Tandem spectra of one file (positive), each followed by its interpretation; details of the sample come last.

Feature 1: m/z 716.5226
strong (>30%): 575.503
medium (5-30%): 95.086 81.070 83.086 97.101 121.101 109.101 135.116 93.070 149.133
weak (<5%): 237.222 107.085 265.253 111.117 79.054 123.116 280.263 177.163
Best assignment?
PE 34:2, C39H74NO8P, [M+H]+; phosphatidylethanolamine by its class-specific fragments. Only the total of carbons and double bonds is known. Elutes at 556 s.
Fragment ions: 575.503 = C37H67O4+; 237.222 = C16H29O+; 149.133 = C11H17+; 135.116 = C10H15+; 121.101 = C9H13+; 109.101 = C8H13+; 107.085 = C8H11+; 97.101 = C7H13+; 95.086 = C7H11+; 93.070 = C7H9+; 83.086 = C6H11+; 81.070 = C6H9+

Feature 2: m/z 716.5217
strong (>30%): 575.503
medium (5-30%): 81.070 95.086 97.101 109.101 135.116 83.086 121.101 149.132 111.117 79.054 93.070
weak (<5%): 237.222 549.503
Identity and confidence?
Fragments are those of a phosphatidylethanolamine. Mass fits PE 34:2, C39H74NO8P, as [M+H]+. Elutes at 541 s.
Fragment ions: 575.503 = C37H67O4+; 549.503 = C32H70O4P+; 237.222 = C16H29O+; 149.132 = C11H17+; 135.116 = C10H15+; 121.101 = C9H13+; 111.117 = C8H15+; 109.101 = C8H13+; 97.101 = C7H13+; 95.086 = C7H11+; 93.070 = C7H9+; 83.086 = C6H11+; 81.070 = C6H9+; 79.054 = C6H7+

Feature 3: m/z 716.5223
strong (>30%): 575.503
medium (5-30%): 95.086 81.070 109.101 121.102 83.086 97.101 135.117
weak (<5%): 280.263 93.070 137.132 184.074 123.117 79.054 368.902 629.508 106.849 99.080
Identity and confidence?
Level 3: PE 34:2 | C39H74NO8P | [M+H]+. Sum composition; the individual chains are not resolved. Elutes at 566 s.
Fragment ions: 575.503 = C37H67O4+; 280.263 = C18H34NO+; 135.117 = C10H15+; 121.102 = C9H13+; 109.101 = C8H13+; 97.101 = C7H13+; 95.086 = C7H11+; 93.070 = C7H9+; 83.086 = C6H11+; 81.070 = C6H9+

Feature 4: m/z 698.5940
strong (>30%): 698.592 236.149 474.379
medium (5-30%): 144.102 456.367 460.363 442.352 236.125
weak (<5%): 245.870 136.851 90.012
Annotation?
[M+H]+ of DGTS 31:0, C41H79NO7 (rule-based lipid annotation). Elutes at 569 s.
Fragment ions: 698.592 = precursor; 474.379 = C26H52NO6+; 460.363 = C25H50NO6+; 456.367 = C26H50NO5+; 442.352 = C25H48NO5+; 236.149 = C10H22NO5+; 144.102 = C7H14NO2+

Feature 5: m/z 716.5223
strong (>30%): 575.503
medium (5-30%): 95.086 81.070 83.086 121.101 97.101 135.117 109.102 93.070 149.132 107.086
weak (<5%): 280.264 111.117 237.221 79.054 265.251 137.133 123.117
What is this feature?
[M+H]+ of PE 34:2, C39H74NO8P (rule-based lipid annotation). Elutes at 546 s.
Fragment ions: 575.503 = C37H67O4+; 280.264 = C18H34NO+; 237.221 = C16H29O+; 149.132 = C11H17+; 135.117 = C10H15+; 121.101 = C9H13+; 111.117 = C8H15+; 109.102 = C8H13+; 107.086 = C8H11+; 97.101 = C7H13+; 95.086 = C7H11+; 93.070 = C7H9+; 83.086 = C6H11+; 81.070 = C6H9+; 79.054 = C6H7+

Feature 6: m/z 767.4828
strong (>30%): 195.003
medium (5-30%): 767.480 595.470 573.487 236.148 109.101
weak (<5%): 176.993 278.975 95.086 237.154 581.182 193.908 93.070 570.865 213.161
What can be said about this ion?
C40H73NaO10P+; most likely C40H73O10P as [M+Na]+. No structure assigned. Confidence 0.97. Elutes at 597 s.
Fragment ions: 767.480 = precursor; 195.003 = C3H9NaO6P+; 176.993 = C3H7NaO5P+; 109.101 = C8H13+

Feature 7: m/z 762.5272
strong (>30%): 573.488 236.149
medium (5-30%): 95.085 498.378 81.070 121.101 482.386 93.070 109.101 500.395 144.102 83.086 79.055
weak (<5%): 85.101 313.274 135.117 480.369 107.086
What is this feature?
Composition C40H77NO10P+; not identified further. This ion alone may not settle the call. Confidence 0.94. Elutes at 602 s.
Fragment ions: 573.488 = C37H65O4+; 500.395 = C28H54NO6+; 498.378 = C28H52NO6+; 482.386 = C28H52NO5+; 313.274 = C19H37O3+; 236.149 = C10H22NO5+; 135.117 = C10H15+; 121.101 = C9H13+; 109.101 = C8H13+; 95.085 = C7H11+; 93.070 = C7H9+; 85.101 = C6H13+; 83.086 = C6H11+; 81.070 = C6H9+; 79.055 = C6H7+

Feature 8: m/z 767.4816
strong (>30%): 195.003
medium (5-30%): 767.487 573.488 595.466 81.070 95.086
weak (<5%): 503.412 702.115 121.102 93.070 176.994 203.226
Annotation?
C40H73NaO10P+; most likely C40H73O10P as [M+Na]+. No structure assigned. Likely class: Glycerophospholipids. Confidence 0.99. Elutes at 592 s.
Fragment ions: 767.487 = precursor; 195.003 = C3H9NaO6P+; 95.086 = C7H11+; 81.070 = C6H9+

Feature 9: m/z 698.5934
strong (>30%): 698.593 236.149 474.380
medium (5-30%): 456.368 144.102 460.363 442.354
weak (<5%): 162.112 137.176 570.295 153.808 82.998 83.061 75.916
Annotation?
DGTS 31:0, C41H79NO7, [M+H]+; DGTS or DGTA betaine lipid by its class-specific fragments. Elutes at 575 s.
Fragment ions: 698.593 = precursor; 474.380 = C26H52NO6+; 460.363 = C25H50NO6+; 456.368 = C26H50NO5+; 442.354 = C25H48NO5+; 236.149 = C10H22NO5+; 162.112 = C7H16NO3+; 144.102 = C7H14NO2+; 82.998 = H3O5+

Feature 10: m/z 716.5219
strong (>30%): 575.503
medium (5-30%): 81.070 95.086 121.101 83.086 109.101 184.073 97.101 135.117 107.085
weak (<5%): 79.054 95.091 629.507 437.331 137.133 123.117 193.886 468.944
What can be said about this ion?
Composition C39H75NO8P+; not identified further. Confidence 0.93. Elutes at 571 s.
Fragment ions: 575.503 = C37H67O4+; 184.073 = C5H15NO4P+; 135.117 = C10H15+; 121.101 = C9H13+; 109.101 = C8H13+; 107.085 = C8H11+; 97.101 = C7H13+; 95.086 = C7H11+; 83.086 = C6H11+; 81.070 = C6H9+; 79.054 = C6H7+

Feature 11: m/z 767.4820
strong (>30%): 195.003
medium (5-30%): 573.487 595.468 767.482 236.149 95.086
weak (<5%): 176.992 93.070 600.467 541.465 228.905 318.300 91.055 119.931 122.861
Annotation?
C40H73NaO10P+; most likely C40H73O10P as [M+Na]+. No structure assigned. Confidence 0.97. Elutes at 579 s.
Fragment ions: 767.482 = precursor; 195.003 = C3H9NaO6P+; 176.992 = C3H7NaO5P+; 95.086 = C7H11+; 93.070 = C7H9+

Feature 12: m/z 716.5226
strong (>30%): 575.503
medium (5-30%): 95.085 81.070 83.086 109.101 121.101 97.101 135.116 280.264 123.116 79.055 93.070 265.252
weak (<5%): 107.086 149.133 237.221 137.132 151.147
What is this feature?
phosphatidylethanolamine; PE 34:2; C39H74NO8P; [M+H]+. Elutes at 561 s.
Fragment ions: 575.503 = C37H67O4+; 280.264 = C18H34NO+; 265.252 = C18H33O+; 135.116 = C10H15+; 123.116 = C9H15+; 121.101 = C9H13+; 109.101 = C8H13+; 107.086 = C8H11+; 97.101 = C7H13+; 95.085 = C7H11+; 93.070 = C7H9+; 83.086 = C6H11+; 81.070 = C6H9+; 79.055 = C6H7+

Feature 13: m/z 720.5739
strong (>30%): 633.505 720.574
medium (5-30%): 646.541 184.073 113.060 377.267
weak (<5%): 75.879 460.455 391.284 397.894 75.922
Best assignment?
Tentative composition C41H79NNaO7+. Elutes at 577 s.
Fragment ions: 720.574 = precursor; 113.060 = C6H9O2+

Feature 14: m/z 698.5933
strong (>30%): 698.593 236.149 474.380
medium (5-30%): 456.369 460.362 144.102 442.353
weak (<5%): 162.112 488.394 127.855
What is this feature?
Lipid: DGTS 31:0 (C41H79NO7, [M+H]+). Elutes at 585 s.
Fragment ions: 698.593 = precursor; 474.380 = C26H52NO6+; 460.362 = C25H50NO6+; 456.369 = C26H50NO5+; 442.353 = C25H48NO5+; 236.149 = C10H22NO5+; 162.112 = C7H16NO3+; 144.102 = C7H14NO2+

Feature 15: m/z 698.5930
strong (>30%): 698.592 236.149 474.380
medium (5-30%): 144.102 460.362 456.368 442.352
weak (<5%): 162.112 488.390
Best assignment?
DGTS or DGTA betaine lipid; DGTS 31:0; C41H79NO7; [M+H]+. Elutes at 580 s.
Fragment ions: 698.592 = precursor; 474.380 = C26H52NO6+; 460.362 = C25H50NO6+; 456.368 = C26H50NO5+; 442.352 = C25H48NO5+; 236.149 = C10H22NO5+; 162.112 = C7H16NO3+; 144.102 = C7H14NO2+

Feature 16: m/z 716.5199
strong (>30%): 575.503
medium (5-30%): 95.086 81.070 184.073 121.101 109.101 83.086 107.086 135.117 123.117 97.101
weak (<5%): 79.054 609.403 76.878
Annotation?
Composition C39H75NO8P+; not identified further. Confidence 1.00. Elutes at 575 s.
Fragment ions: 575.503 = C37H67O4+; 184.073 = C5H15NO4P+; 135.117 = C10H15+; 123.117 = C9H15+; 121.101 = C9H13+; 109.101 = C8H13+; 107.086 = C8H11+; 97.101 = C7H13+; 95.086 = C7H11+; 83.086 = C6H11+; 81.070 = C6H9+; 79.054 = C6H7+

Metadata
Mass spectrometer: Q Exactive
Method: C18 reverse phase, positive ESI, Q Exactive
Run type: blank
Data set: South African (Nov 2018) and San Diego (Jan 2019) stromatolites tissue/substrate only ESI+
